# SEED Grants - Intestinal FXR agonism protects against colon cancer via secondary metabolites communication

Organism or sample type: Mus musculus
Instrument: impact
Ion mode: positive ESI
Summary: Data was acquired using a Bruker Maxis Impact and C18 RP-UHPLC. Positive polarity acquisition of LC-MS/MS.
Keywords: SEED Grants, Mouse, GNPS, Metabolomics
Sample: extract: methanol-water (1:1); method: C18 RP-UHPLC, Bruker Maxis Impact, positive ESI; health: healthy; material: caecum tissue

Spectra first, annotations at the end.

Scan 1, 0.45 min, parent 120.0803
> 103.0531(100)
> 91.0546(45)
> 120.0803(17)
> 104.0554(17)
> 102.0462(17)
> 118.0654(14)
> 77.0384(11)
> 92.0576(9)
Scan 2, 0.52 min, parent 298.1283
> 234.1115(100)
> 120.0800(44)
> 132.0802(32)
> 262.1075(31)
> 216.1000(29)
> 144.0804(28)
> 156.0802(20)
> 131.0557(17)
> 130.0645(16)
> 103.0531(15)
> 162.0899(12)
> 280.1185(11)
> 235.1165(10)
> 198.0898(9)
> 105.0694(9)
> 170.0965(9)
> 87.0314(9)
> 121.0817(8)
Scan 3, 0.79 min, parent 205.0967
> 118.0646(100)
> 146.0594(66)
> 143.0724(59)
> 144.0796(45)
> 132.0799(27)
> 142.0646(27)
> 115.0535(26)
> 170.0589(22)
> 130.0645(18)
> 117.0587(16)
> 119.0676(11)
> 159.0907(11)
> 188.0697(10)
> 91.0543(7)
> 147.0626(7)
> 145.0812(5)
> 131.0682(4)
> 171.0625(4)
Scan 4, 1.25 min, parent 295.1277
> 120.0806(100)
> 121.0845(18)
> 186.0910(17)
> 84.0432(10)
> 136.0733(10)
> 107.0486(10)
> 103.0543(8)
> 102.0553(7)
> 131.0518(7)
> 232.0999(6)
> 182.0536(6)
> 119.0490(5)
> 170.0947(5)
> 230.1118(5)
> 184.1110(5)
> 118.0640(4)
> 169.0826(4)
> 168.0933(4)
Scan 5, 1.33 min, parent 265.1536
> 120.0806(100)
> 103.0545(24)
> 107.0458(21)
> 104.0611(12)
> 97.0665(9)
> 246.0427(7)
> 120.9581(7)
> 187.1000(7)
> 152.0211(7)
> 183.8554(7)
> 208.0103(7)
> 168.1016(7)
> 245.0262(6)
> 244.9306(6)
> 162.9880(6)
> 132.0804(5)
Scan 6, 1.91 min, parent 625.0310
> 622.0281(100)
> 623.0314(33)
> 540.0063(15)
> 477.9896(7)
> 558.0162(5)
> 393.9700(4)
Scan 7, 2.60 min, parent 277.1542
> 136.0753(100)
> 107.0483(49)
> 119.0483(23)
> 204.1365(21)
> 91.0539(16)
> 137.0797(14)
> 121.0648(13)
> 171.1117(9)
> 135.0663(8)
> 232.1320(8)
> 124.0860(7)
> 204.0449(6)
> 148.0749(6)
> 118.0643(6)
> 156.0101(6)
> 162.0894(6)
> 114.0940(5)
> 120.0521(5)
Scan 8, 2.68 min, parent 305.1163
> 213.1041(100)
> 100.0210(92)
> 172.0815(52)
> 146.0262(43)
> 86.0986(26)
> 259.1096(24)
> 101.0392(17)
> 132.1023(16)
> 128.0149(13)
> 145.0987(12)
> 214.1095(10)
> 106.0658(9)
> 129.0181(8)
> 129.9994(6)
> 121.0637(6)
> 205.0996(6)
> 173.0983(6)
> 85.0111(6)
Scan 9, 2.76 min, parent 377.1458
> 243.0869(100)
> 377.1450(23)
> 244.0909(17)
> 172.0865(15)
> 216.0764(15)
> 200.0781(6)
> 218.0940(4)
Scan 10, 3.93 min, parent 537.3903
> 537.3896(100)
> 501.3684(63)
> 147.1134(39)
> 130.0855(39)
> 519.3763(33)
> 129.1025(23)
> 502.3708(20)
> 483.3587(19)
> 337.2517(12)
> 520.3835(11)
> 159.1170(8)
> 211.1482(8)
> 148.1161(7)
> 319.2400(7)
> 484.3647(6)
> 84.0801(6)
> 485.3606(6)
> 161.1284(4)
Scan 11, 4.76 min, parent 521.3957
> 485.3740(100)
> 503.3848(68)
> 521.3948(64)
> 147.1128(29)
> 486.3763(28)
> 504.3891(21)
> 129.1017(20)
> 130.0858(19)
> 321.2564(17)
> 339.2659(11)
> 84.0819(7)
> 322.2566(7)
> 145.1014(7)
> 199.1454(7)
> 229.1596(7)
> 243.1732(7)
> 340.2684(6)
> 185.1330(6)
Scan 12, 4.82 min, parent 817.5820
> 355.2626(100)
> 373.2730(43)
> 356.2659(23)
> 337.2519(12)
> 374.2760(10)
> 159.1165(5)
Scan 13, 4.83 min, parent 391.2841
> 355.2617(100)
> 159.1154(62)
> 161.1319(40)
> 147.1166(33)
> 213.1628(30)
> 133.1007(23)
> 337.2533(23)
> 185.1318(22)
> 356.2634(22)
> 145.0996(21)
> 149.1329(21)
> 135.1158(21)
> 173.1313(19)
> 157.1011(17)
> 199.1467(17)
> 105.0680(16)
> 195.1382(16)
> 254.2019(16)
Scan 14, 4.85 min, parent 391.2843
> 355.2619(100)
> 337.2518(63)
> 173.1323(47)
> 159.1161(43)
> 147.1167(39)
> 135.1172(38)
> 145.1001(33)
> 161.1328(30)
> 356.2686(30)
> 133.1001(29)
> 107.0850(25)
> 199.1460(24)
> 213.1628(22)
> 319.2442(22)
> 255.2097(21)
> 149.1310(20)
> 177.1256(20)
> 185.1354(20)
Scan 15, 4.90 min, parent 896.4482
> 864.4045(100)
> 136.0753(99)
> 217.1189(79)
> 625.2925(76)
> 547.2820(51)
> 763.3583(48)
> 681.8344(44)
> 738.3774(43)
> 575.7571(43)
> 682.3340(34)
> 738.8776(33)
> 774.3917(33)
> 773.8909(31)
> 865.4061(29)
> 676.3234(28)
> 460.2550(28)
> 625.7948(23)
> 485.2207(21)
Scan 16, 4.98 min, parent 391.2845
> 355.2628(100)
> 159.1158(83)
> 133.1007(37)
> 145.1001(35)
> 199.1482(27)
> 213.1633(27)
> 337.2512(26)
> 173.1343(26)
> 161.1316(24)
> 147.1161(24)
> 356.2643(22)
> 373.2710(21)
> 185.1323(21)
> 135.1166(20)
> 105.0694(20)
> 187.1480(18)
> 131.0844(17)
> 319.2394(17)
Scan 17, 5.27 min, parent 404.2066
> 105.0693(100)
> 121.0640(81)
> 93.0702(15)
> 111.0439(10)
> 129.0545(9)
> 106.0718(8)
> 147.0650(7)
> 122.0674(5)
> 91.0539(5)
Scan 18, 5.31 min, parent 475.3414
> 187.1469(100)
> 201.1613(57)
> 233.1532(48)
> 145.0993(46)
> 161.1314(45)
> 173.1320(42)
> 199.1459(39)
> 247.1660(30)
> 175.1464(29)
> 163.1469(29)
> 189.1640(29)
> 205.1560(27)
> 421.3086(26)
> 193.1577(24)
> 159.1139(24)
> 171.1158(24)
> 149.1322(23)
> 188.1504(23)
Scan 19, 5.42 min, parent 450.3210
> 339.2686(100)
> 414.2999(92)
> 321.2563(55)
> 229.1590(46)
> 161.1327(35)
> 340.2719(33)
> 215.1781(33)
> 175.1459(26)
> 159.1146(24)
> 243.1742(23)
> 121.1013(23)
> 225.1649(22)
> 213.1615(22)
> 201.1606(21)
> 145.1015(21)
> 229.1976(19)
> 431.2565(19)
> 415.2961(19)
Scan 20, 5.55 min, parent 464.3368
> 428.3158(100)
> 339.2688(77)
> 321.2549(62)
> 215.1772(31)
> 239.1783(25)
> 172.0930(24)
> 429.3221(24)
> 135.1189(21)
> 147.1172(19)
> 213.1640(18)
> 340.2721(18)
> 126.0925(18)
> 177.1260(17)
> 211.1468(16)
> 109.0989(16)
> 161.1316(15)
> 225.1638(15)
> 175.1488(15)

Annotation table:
1 (120.0803): Ion formula C8H10N+; adduct and structure open. Estimated probability 1.00.
Peak assignments: 120.0803 C8H10N+ precursor | 103.0531 C8H7+ | 102.0462 C8H6+• | 91.0546 C7H7+ | 77.0384 C6H5+
2 (298.1283): C14H20NO6+; most likely C14H19NO6 as [M+H]+. No structure assigned. Estimated probability 0.99.
Peak assignments: 262.1075 C14H16NO4+ | 234.1115 C13H16NO3+ | 216.1000 C13H14NO2+ | 198.0898 C13H12NO+ | 170.0965 C12H12N+ | 162.0899 C10H12NO+ | 156.0802 C11H10N+ | 144.0804 C10H10N+ | 132.0802 C9H10N+ | 130.0645 C9H8N+ | 120.0800 C8H10N+ | 105.0694 C8H9+ | 103.0531 C8H7+
Chance of each structure for C14H19NO6 [M+H]+: 28% O=C(O)C(Cc1ccccc1)NCC1(O)OCC(O)C1O | 5% O=CC(NC(Cc1ccccc1)C(=O)O)C(O)C(O)CO (in silico) | 3% O=C(O)C(Cc1ccccc1)N=CC(O)C(O)C(O)CO (in silico) | 64% something else
3 (205.0967): [M+H]+ of Tryptophan (C11H12N2O2); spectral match. NC(Cc1c[nH]c2ccccc12)C(=O)O.
Peak assignments: 188.0697 C11H10NO2+ | 170.0589 C11H8NO+ | 159.0907 C10H11N2+ tryptophan immonium | 146.0594 C9H8NO+ | 144.0796 C10H10N+ | 143.0724 C10H9N+• | 142.0646 C10H8N+ | 132.0799 C9H10N+ | 130.0645 C9H8N+ indolylmethyl (quinolinium) | 118.0646 C8H8N+ | 115.0535 C9H7+ | 91.0543 C7H7+
4 (295.1277): C14H19N2O5+; most likely C14H18N2O5 as [M+H]+. No structure assigned. Estimated probability 0.91.
Peak assignments: 186.0910 C12H12NO+ | 184.1110 C13H14N+ | 120.0806 C8H10N+ | 119.0490 C8H7O+ | 118.0640 C8H8N+ | 107.0486 C7H7O+ | 103.0543 C8H7+ | 102.0553 C4H8NO2+ | 84.0432 C4H6NO+
Chance of each structure for C14H18N2O5 [M+H]+: 38% Glutamylphenylalanine, NC(CCC(=O)NC(Cc1ccccc1)C(=O)O)C(=O)O | 62% something else
5 (265.1536): C14H21N2O3+; most likely C14H20N2O3 as [M+H]+. No structure assigned. Class: Carboxylic acids and derivatives. Estimated probability 0.92.
Peak assignments: 168.1016 C9H14NO2+ | 132.0804 C9H10N+ | 120.0806 C8H10N+ | 104.0611 C8H8+• | 103.0545 C8H7+
6 (625.0310): Unknown.
7 (277.1542): [M+H]+ of C15H20N2O3. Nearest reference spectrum Cyclo(Tyr-Leu), C1(Cc2ccc(O)cc2)NC(=O)C(CC(C)C)NC1=O; the fit is partial, so an isomer is as likely.
Peak assignments: 232.1320 C14H18NO2+ | 204.1365 C13H18NO+ | 171.1117 C8H15N2O2+ | 148.0749 C9H10NO+ | 136.0753 C8H10NO+ | 121.0648 C8H9O+ | 119.0483 C8H7O+ | 118.0643 C8H8N+ | 107.0483 C7H7O+ | 91.0539 C7H7+
8 (305.1163): C12H21N2O5S+; most likely C12H20N2O5S as [M+H]+. No structure assigned. Estimated probability 0.93.
Peak assignments: 259.1096 C11H19N2O3S+ | 213.1041 C10H17N2OS+ | 205.0996 C8H17N2O2S+ | 173.0983 C9H17OS+ | 146.0262 C5H8NO2S+ | 132.1023 C6H14NO2+ | 129.0181 C5H5O4+ | 121.0637 C8H9O+ | 100.0210 C4H6NS+ | 85.0111 C4H5S+
Chance of each structure for C12H20N2O5S [M+H]+: 5% CCC(C)C(NC(=O)C1CSCC(C(=O)O)N1)C(=O)O (in silico) | 4% CCC(C)C(NC(=O)C1CSC(C)(C(=O)O)N1)C(=O)O (in silico) | 3% CCC(C)C(NC(=O)C1(C)NC(C(=O)O)CS1)C(=O)O (in silico) | 88% something else
9 (377.1458): Formula C17H20N4O6, ion [M+H]+. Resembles Riboflavin (c1c(C)c(C)cc2nc3c(O)nc(=O)nc-3n(CC(O)C(O)C(O)CO)c12) but not peak for peak; possibly an isomer.
Peak assignments: 377.1450 C17H21N4O6+ precursor | 243.0869 C12H11N4O2+ | 216.0764 C11H10N3O2+ | 172.0865 C10H10N3+
10 (537.3903): C30H53N2O6+; most likely C30H52N2O6 as [M+H]+. No structure assigned. Estimated probability 0.97.
Peak assignments: 537.3896 C30H53N2O6+ precursor | 520.3835 C30H52N2O5+• | 519.3763 C30H51N2O5+ | 501.3684 C30H49N2O4+ | 211.1482 C16H19+ | 161.1284 C7H17N2O2+ | 159.1170 C12H15+ | 130.0855 C6H12NO2+ | 129.1025 C6H13N2O+ | 84.0801 C5H10N+
11 (521.3957): C30H52N2O5, seen as [M+H]+. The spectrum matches Lys-DCA, CC(CCC(=O)NC(CCCCN)C(=O)O)C1CCC2C3CCC4CC(O)CCC4(C)C3CC(O)C12C (MSI level 2). Could also be Lys-HDCA (CC(CCC(=O)NC(CCCCN)C(=O)O)C1CCC2C3CC(O)C4CC(O)CCC4(C)C3CCC12C).
Peak assignments: 521.3948 C30H53N2O5+ precursor | 503.3848 C30H51N2O4+ | 485.3740 C30H49N2O3+ | 243.1732 C17H23O+ | 147.1128 C6H15N2O2+ | 130.0858 C6H12NO2+ | 129.1017 C6H13N2O+
12 (817.5820): Ion formula C48H81O10+; adduct and structure open. Estimated probability 1.00.
Peak assignments: 373.2730 C24H37O3+ | 355.2626 C24H35O2+ | 337.2519 C24H33O+ | 159.1165 C12H15+
Chance of each structure for C24H40O5 [2M+H]+: 30% cholic acid, CC(CCC(=O)O)C1CCC2C3C(O)CC4CC(O)CCC4(C)C3CC(O)C12C | 70% something else
13 (391.2841): C24H39O4+; most likely C24H38O4 as [M+H]+. No structure assigned. Estimated probability 0.81.
Peak assignments: 355.2617 C24H35O2+ | 254.2019 C19H26+• | 213.1628 C16H21+ | 199.1467 C15H19+ | 195.1382 C12H19O2+ | 185.1318 C14H17+ | 173.1313 C13H17+ | 161.1319 C12H17+ | 159.1154 C12H15+ | 157.1011 C12H13+ | 149.1329 C11H17+ | 147.1166 C11H15+ | 135.1158 C10H15+ | 133.1007 C10H13+
Chance of each structure: 16% CC(CCC(=O)O)C1CCC2C3CC(=O)C4CC(O)CCC4(C)C3CCC12C as [M+H]+ | 6% 3beta,7beta-Dihydroxychol-5-en-24-oic Acid, CC(CCC(=O)O)C1CCC2C3C(O)C=C4CC(O)CCC4(C)C3CCC12C as [M+H]+ | 4% Muricholic acid, CC(CCC(=O)O)C1CCC2C3C(O)C(O)C4CC(O)CCC4(C)C3CCC12C as [M+H-H2O]+ | 4% 12alpha-hydroxy-3-oxo-5beta-cholan-24-oate, CC(CCC(=O)O)C1CCC2C3CCC4CC(=O)CCC4(C)C3CC(O)C12C as [M+H]+ | 70% something else
14 (391.2843): C24H39O4+; most likely C24H38O4 as [M+H]+. No structure assigned.
Peak assignments: 356.2686 C24H36O2+• | 355.2619 C24H35O2+ | 337.2518 C24H33O+ | 255.2097 C19H27+ | 213.1628 C16H21+ | 173.1323 C13H17+ | 161.1328 C12H17+ | 159.1161 C12H15+ | 149.1310 C11H17+ | 147.1167 C11H15+ | 145.1001 C11H13+ | 135.1172 C10H15+ | 133.1001 C10H13+ | 107.0850 C8H11+
Chance of each structure: 16% CC(CCC(=O)O)C1CCC2C3CC(=O)C4CC(O)CCC4(C)C3CCC12C as [M+H]+ | 6% 3beta,7beta-Dihydroxychol-5-en-24-oic Acid, CC(CCC(=O)O)C1CCC2C3C(O)C=C4CC(O)CCC4(C)C3CCC12C as [M+H]+ | 4% Muricholic acid, CC(CCC(=O)O)C1CCC2C3C(O)C(O)C4CC(O)CCC4(C)C3CCC12C as [M+H-H2O]+ | 4% 12alpha-hydroxy-3-oxo-5beta-cholan-24-oate, CC(CCC(=O)O)C1CCC2C3CCC4CC(=O)CCC4(C)C3CC(O)C12C as [M+H]+ | 70% something else
15 (896.4482): Unknown.
16 (391.2845): C24H39O4+; most likely C24H38O4 as [M+H]+. No structure assigned. Class: Steroids and steroid derivatives. Estimated probability 0.80.
Peak assignments: 373.2710 C24H37O3+ | 355.2628 C24H35O2+ | 337.2512 C24H33O+ | 319.2394 C24H31+ | 213.1633 C16H21+ | 199.1482 C15H19+ | 187.1480 C14H19+ | 185.1323 C14H17+ | 161.1316 C12H17+ | 159.1158 C12H15+ | 147.1161 C11H15+ | 145.1001 C11H13+ | 135.1166 C10H15+ | 133.1007 C10H13+ | 131.0844 C10H11+ | 105.0694 C8H9+
Chance of each structure: 16% CC(CCC(=O)O)C1CCC2C3CC(=O)C4CC(O)CCC4(C)C3CCC12C as [M+H]+ | 6% 3beta,7beta-Dihydroxychol-5-en-24-oic Acid, CC(CCC(=O)O)C1CCC2C3C(O)C=C4CC(O)CCC4(C)C3CCC12C as [M+H]+ | 4% Muricholic acid, CC(CCC(=O)O)C1CCC2C3C(O)C(O)C4CC(O)CCC4(C)C3CCC12C as [M+H-H2O]+ | 4% 12alpha-hydroxy-3-oxo-5beta-cholan-24-oate, CC(CCC(=O)O)C1CCC2C3CCC4CC(=O)CCC4(C)C3CC(O)C12C as [M+H]+ | 70% something else
17 (404.2066): C22H30NO6+; most likely C22H26O6 as [M+NH4]+. No structure assigned.
Peak assignments: 147.0650 C6H11O4+ | 129.0545 C6H9O3+ | 121.0640 C8H9O+ | 111.0439 C6H7O2+ | 105.0693 C8H9+ | 93.0702 C7H9+ | 91.0539 C7H7+
Chance of each structure for C22H26O6 [M+NH4]+: 47% Cc1ccc(C2OC3COC(c4ccc(C)cc4)OC3C(C(O)CO)O2)cc1 | 9% Cc1ccc(C2OCC(C(O)C(O)C3COC(c4ccc(C)cc4)O3)O2)cc1 | 4% Cc1ccccc1C1OC2COC(c3ccccc3C)OC2C(C(O)CO)O1 | 3% Cc1ccc(C2OCC(C3OC(c4ccc(C)cc4)OC3C(O)CO)O2)cc1 | 37% something else
18 (475.3414): C29H47O5+; most likely C29H46O5 as [M+H]+. No structure assigned.
Peak assignments: 421.3086 C29H41O2+ | 233.1532 C15H21O2+ | 193.1577 C13H21O+ | 189.1640 C14H21+ | 187.1469 C14H19+ | 173.1320 C13H17+ | 171.1158 C13H15+ | 163.1469 C12H19+ | 161.1314 C12H17+ | 149.1322 C11H17+
19 (450.3210): Level 2: glycodeoxycholic acid | C26H43NO5 | [M+H]+ | CC(CCC(=O)NCC(=O)O)C1CCC2C3CCC4CC(O)CCC4(C)C3CC(O)C12C.
Peak assignments: 414.2999 C26H40NO3+ | 339.2686 C24H35O+ | 321.2563 C24H33+ | 243.1742 C17H23O+ | 215.1781 C16H23+ | 161.1327 C12H17+ | 145.1015 C11H13+ | 121.1013 C9H13+
20 (464.3368): [M+H]+ of C27H45NO5: Ala-DCA, CC(NC(=O)CCC(C)C1CCC2C3CCC4CC(O)CCC4(C)C3CC(O)C12C)C(=O)O, or an isomer much like it.
Peak assignments: 428.3158 C27H42NO3+ | 321.2549 C24H33+ | 239.1783 C18H23+ | 225.1638 C17H21+ | 213.1640 C16H21+ | 211.1468 C16H19+ | 177.1260 C12H17O+ | 161.1316 C12H17+ | 147.1172 C11H15+
Chance of each structure for C27H45NO5 [M+H]+: 16% Ala-DCA, CC(NC(=O)CCC(C)C1CCC2C3CCC4CC(O)CCC4(C)C3CC(O)C12C)C(=O)O | 4% CC(CCC(=O)N(C)CC(=O)O)C1CCC2C3C(O)CC4CCCCC4(C)C3CC(O)C12C | 3% CC(CCC(=O)N(C)CC(=O)O)C1CCC2C3CCC4CC(O)CCC4(C)C3CC(O)C12C | 77% something else
